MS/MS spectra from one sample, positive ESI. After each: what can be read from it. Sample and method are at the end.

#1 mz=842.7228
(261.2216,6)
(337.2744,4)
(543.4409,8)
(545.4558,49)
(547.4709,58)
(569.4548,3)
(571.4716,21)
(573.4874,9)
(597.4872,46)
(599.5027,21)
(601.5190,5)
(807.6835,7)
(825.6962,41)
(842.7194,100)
Lipid: TG 50:5 (C53H92O6, [M+NH4]+). RT = 584 s.
Fragment ions: m/z 842.7194 C53H96NO6+ precursor | m/z 825.6962 C53H93O6+ loss of NH3 | m/z 807.6835 C53H91O5+ loss of H2O + NH3 | m/z 601.5190 C39H69O4+ | m/z 599.5027 C39H67O4+ | m/z 597.4872 C39H65O4+ | m/z 573.4874 C37H65O4+ | m/z 571.4716 C37H63O4+ | m/z 569.4548 C37H61O4+ | m/z 547.4709 C35H63O4+ | m/z 545.4558 C35H61O4+ | m/z 543.4409 C35H59O4+ | m/z 337.2744 C21H37O3+ | m/z 261.2216 C18H29O+

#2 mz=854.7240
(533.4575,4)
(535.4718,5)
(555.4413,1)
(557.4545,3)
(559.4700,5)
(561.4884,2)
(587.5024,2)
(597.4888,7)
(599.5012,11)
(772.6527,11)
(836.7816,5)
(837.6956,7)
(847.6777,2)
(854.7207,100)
Level 3: TG 51:6 | C54H92O6 | [M+NH4]+. RT = 584 s.
Fragment ions: m/z 854.7207 C54H96NO6+ precursor | m/z 837.6956 C54H93O6+ loss of NH3 | m/z 772.6527 C49H88O6+• | m/z 599.5012 C39H67O4+ | m/z 597.4888 C39H65O4+ | m/z 587.5024 C38H67O4+ | m/z 561.4884 C36H65O4+ | m/z 559.4700 C36H63O4+ | m/z 557.4545 C36H61O4+ | m/z 555.4413 C36H59O4+ | m/z 535.4718 C34H63O4+ | m/z 533.4575 C34H61O4+

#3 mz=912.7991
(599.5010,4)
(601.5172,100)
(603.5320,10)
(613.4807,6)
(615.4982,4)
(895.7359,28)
Likely formula C58H102O6 ([M+NH4]+, ion C58H106NO6+). Likely class: Glycerolipids. Estimated probability 0.98. RT = 585 s.
Fragment ions: m/z 615.4982 C39H67O5+ | m/z 613.4807 C39H65O5+ | m/z 603.5320 C39H71O4+ | m/z 601.5172 C39H69O4+

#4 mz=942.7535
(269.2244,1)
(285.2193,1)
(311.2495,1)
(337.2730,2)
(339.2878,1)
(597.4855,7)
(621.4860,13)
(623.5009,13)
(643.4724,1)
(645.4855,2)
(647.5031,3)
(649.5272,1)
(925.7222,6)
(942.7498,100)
Lipid: TG 58:11 (C61H96O6, [M+NH4]+). RT = 585 s.
Fragment ions: m/z 942.7498 C61H100NO6+ precursor | m/z 925.7222 C61H97O6+ loss of NH3 | m/z 647.5031 C43H67O4+ | m/z 645.4855 C43H65O4+ | m/z 643.4724 C43H63O4+ | m/z 623.5009 C41H67O4+ | m/z 621.4860 C41H65O4+ | m/z 597.4855 C39H65O4+ | m/z 339.2878 C21H39O3+ | m/z 337.2730 C21H37O3+

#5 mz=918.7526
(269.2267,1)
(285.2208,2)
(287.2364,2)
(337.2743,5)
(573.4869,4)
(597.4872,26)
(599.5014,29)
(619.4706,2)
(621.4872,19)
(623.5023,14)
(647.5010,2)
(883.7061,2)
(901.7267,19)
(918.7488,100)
triacylglycerol; TG 56:9; C59H96O6; [M+NH4]+. RT = 587 s.
Fragment ions: m/z 918.7488 C59H100NO6+ precursor | m/z 901.7267 C59H97O6+ loss of NH3 | m/z 647.5010 C43H67O4+ | m/z 623.5023 C41H67O4+ | m/z 621.4872 C41H65O4+ | m/z 619.4706 C41H63O4+ | m/z 599.5014 C39H67O4+ | m/z 597.4872 C39H65O4+ | m/z 573.4869 C37H65O4+ | m/z 337.2743 C21H37O3+ | m/z 287.2364 C20H31O+ | m/z 285.2208 C20H29O+ | m/z 269.2267 C20H29+

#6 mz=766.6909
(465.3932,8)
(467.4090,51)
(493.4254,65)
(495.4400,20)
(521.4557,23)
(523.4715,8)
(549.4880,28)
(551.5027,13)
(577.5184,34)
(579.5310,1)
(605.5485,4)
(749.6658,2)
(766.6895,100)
[M+NH4]+ of TG 44:1, C47H88O6 (rule-based lipid annotation). Sum composition; the individual chains are not resolved. RT = 588 s.
Fragment ions: m/z 766.6895 C47H92NO6+ precursor | m/z 605.5485 C39H73O4+ | m/z 577.5184 C37H69O4+ | m/z 551.5027 C35H67O4+ | m/z 549.4880 C35H65O4+ | m/z 523.4715 C33H63O4+ | m/z 521.4557 C33H61O4+ | m/z 495.4400 C31H59O4+ | m/z 493.4254 C31H57O4+ | m/z 467.4090 C29H55O4+ | m/z 465.3932 C29H53O4+

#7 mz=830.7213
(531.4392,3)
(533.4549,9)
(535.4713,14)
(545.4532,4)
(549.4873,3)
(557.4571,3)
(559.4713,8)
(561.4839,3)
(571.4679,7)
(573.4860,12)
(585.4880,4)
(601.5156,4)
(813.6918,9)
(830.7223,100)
[M+NH4]+ of TG 49:4, C52H92O6 (rule-based lipid annotation). RT = 589 s.
Fragment ions: m/z 830.7223 C52H96NO6+ precursor | m/z 813.6918 C52H93O6+ loss of NH3 | m/z 601.5156 C39H69O4+ | m/z 585.4880 C38H65O4+ | m/z 573.4860 C37H65O4+ | m/z 559.4713 C36H63O4+ | m/z 557.4571 C36H61O4+ | m/z 549.4873 C35H65O4+ | m/z 545.4532 C35H61O4+ | m/z 535.4713 C34H63O4+ | m/z 533.4549 C34H61O4+ | m/z 531.4392 C34H59O4+

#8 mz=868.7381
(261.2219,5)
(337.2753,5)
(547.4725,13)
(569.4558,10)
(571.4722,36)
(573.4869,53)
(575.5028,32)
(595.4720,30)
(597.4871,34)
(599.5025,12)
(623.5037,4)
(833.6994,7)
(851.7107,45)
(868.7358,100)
Lipid: TG 52:6 (C55H94O6, [M+NH4]+). RT = 589 s.
Fragment ions: m/z 868.7358 C55H98NO6+ precursor | m/z 851.7107 C55H95O6+ loss of NH3 | m/z 833.6994 C55H93O5+ loss of H2O + NH3 | m/z 623.5037 C41H67O4+ | m/z 599.5025 C39H67O4+ | m/z 597.4871 C39H65O4+ | m/z 595.4720 C39H63O4+ | m/z 575.5028 C37H67O4+ | m/z 573.4869 C37H65O4+ | m/z 571.4722 C37H63O4+ | m/z 569.4558 C37H61O4+ | m/z 547.4725 C35H63O4+ | m/z 337.2753 C21H37O3+ | m/z 261.2219 C18H29O+

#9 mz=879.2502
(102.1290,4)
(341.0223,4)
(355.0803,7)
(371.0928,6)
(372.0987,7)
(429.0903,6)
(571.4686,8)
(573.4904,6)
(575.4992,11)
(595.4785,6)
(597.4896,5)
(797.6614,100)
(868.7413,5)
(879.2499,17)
No confident match or formula. RT = 589 s

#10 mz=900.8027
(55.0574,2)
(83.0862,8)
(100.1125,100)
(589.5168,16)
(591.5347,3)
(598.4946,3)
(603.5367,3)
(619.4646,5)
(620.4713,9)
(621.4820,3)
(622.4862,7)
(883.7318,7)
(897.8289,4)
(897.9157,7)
Ion formula C57H106NO6+; adduct and structure open. Estimated probability 0.94. RT = 592 s.
Fragment ions: m/z 589.5168 C38H69O4+ | m/z 83.0862 C6H11+

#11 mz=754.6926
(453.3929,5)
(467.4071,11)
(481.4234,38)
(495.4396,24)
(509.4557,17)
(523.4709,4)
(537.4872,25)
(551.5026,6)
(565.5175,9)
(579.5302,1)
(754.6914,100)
triacylglycerol; TG 43:0; C46H88O6; [M+NH4]+. RT = 593 s.
Fragment ions: m/z 754.6914 C46H92NO6+ precursor | m/z 565.5175 C36H69O4+ | m/z 551.5026 C35H67O4+ | m/z 537.4872 C34H65O4+ | m/z 523.4709 C33H63O4+ | m/z 509.4557 C32H61O4+ | m/z 495.4396 C31H59O4+ | m/z 481.4234 C30H57O4+ | m/z 467.4071 C29H55O4+ | m/z 453.3929 C28H53O4+

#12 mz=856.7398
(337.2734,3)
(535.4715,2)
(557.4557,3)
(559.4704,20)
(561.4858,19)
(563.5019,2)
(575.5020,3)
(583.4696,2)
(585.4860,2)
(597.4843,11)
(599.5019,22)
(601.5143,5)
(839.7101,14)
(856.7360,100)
triacylglycerol; TG 51:5; C54H94O6; [M+NH4]+. RT = 594 s.
Fragment ions: m/z 856.7360 C54H98NO6+ precursor | m/z 839.7101 C54H95O6+ loss of NH3 | m/z 599.5019 C39H67O4+ | m/z 597.4843 C39H65O4+ | m/z 585.4860 C38H65O4+ | m/z 583.4696 C38H63O4+ | m/z 575.5020 C37H67O4+ | m/z 563.5019 C36H67O4+ | m/z 561.4858 C36H65O4+ | m/z 559.4704 C36H63O4+ | m/z 557.4557 C36H61O4+ | m/z 535.4715 C34H63O4+ | m/z 337.2734 C21H37O3+

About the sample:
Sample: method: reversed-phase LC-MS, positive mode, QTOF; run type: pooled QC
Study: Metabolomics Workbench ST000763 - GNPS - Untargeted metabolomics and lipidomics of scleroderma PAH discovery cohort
